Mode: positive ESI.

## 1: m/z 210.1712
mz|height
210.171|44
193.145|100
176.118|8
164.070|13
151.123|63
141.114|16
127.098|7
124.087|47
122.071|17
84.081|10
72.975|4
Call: Peaks explained: 193.145 C10H17N4+, 151.123 C9H15N2+. C10H20N5+; most likely C10H19N5 as [M+H]+. No structure assigned. (p = 0.87). RT = 186 s

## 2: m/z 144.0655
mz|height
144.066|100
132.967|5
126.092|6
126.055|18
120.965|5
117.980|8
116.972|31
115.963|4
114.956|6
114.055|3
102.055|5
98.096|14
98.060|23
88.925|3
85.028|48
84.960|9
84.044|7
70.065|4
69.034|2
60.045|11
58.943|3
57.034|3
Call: The ion is C6H10NO3+. (p = 0.98). RT = 197 s

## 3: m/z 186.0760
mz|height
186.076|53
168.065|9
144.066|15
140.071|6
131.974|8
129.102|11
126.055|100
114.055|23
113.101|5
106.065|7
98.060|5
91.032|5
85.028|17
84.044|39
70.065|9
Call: The ion is C8H12NO4+. (p = 1.00). RT = 185 s.
Ranked candidates for C8H13NO5 [M+H-H2O]+: CC1=NC2C(O1)OC(CO)C(O)C2O (0.11); 2-Acetamidoglucal, CC(=O)NC1=COC(CO)C(O)C1O (0.04); CC(=O)NC1C2OCC(O2)C(O)C1O (0.04); other (0.81)

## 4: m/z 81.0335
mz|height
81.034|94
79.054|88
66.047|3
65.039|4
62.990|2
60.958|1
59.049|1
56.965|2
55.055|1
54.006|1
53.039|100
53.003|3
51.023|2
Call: The ion is C5H5O+. (p = 0.97). RT = 187 s

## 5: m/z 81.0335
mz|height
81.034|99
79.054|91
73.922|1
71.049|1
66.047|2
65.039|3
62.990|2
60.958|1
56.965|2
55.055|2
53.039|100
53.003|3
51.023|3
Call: The ion is C5H5O+. (p = 0.97). RT = 194 s

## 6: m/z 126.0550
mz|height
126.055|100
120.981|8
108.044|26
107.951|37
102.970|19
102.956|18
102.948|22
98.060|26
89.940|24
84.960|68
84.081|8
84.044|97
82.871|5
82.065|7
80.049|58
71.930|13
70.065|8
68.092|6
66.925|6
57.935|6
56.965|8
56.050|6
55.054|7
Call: The ion is C6H8NO2+. (p = 0.95). RT = 188 s

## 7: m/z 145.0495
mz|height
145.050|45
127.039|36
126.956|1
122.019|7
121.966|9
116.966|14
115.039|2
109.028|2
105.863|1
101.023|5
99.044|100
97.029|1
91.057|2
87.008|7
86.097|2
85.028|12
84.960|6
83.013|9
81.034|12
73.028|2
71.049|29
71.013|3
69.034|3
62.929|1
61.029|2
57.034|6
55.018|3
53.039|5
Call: Assigned ions: 127.039 C6H7O3+, 99.044 C5H7O2+, 71.049 C4H7O+. The ion is C6H9O4+. (p = 1.00). RT = 199 s

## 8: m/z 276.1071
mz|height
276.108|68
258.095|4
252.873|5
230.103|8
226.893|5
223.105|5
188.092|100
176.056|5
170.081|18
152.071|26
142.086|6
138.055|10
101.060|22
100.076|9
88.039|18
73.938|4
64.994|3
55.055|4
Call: The ion is C11H18NO7+. Class: Carboxylic acids and derivatives. (p = 0.99). RT = 187 s

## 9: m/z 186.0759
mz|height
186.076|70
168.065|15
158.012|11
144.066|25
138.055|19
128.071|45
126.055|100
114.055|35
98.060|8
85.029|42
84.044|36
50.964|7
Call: The ion is C8H12NO4+. (p = 1.00). RT = 196 s.
Ranked candidates for C8H13NO5 [M+H-H2O]+: CC1=NC2C(O1)OC(CO)C(O)C2O (0.11); 2-Acetamidoglucal, CC(=O)NC1=COC(CO)C(O)C1O (0.04); CC(=O)NC1C2OCC(O2)C(O)C1O (0.04); other (0.81)

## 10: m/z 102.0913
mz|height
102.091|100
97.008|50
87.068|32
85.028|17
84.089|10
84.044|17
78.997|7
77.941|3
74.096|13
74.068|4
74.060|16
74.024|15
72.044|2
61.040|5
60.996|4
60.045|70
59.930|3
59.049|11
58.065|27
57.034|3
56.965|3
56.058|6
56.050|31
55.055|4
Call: The ion is C5H12NO+. (p = 1.00). RT = 196 s

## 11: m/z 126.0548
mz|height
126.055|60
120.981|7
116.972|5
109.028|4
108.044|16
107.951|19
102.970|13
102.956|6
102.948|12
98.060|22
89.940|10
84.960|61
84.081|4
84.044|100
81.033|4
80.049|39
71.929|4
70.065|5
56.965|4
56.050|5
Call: The ion is C6H8NO2+. (p = 0.95). RT = 181 s

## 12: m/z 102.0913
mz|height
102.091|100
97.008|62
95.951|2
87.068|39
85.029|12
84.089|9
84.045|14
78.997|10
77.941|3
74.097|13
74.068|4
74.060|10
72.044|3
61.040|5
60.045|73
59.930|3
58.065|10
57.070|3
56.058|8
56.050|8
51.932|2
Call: The ion is C5H12NO+. (p = 1.00). RT = 188 s

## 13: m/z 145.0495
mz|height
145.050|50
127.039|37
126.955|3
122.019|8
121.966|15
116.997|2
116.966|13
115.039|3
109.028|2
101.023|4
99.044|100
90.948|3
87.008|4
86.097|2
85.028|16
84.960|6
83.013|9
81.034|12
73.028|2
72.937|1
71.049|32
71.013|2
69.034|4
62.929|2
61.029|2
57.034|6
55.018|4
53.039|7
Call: Fragments: 127.039 C6H7O3+, 99.044 C5H7O2+. The ion is C6H9O4+. (p = 1.00). RT = 193 s

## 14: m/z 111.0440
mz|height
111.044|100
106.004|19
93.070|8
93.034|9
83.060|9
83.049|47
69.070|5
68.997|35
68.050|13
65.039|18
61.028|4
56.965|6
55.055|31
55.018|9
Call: Fragment formulas: 83.049 C5H7O+, 68.997 C3HO2+, 55.055 C4H7+. The ion is C6H7O2+. (p = 1.00). RT = 197 s.
Ranked candidates for C6H6O2 [M+H]+: Resorcinol, Oc1cccc(O)c1 (0.33); Hydroquinone, Oc1ccc(O)cc1 (0.05); other (0.62)

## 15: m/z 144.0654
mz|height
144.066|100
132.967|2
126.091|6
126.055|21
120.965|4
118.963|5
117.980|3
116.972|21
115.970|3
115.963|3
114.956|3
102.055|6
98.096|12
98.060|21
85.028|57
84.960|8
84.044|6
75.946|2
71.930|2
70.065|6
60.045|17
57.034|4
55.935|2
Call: The ion is C6H10NO3+. (p = 0.98). RT = 184 s

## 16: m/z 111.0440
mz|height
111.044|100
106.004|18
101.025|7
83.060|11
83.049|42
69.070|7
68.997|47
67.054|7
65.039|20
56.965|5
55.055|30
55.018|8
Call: Peaks explained: 83.049 C5H7O+, 68.997 C3HO2+, 67.054 C5H7+, 65.039 C5H5+, 55.055 C4H7+, 55.018 C3H3O+. The ion is C6H7O2+. (p = 1.00). RT = 189 s

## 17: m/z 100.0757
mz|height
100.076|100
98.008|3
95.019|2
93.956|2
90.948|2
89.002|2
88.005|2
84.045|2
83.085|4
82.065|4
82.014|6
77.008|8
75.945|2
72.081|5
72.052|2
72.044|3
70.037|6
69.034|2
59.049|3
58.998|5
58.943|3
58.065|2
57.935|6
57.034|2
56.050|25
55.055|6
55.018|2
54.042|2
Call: The ion is C5H10NO+. (p = 1.00). RT = 190 s

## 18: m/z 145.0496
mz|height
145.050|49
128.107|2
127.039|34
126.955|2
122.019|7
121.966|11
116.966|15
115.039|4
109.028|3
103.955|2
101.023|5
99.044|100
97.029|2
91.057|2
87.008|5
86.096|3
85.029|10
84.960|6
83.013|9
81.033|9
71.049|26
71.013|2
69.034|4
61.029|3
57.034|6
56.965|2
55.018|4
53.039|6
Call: Fragments: 127.039 C6H7O3+, 99.044 C5H7O2+, 71.049 C4H7O+. The ion is C6H9O4+. (p = 1.00). RT = 187 s

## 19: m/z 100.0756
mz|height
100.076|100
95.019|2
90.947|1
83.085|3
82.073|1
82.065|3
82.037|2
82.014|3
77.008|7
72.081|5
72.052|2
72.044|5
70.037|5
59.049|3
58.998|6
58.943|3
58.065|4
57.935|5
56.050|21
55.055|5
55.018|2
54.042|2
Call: The ion is C5H10NO+. (p = 1.00). RT = 197 s

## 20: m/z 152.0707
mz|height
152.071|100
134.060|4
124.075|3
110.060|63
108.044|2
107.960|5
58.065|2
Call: Main product ions: 134.060 C8H8NO+, 124.075 C7H10NO+, 110.060 C6H8NO+. The ion is C8H10NO2+. (p = 1.00). RT = 193 s

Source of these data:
Source: Homo sapiens
This injection: material: saliva; method: LC-MS/MS positive, data-dependent MS2 setting IE1
Data set: Metabolomic Profiling of Biological Reference Materials using a Multi-Platform High Resolution Mass Spectrometric Approach
Tags: Metabolomics, Biofluid
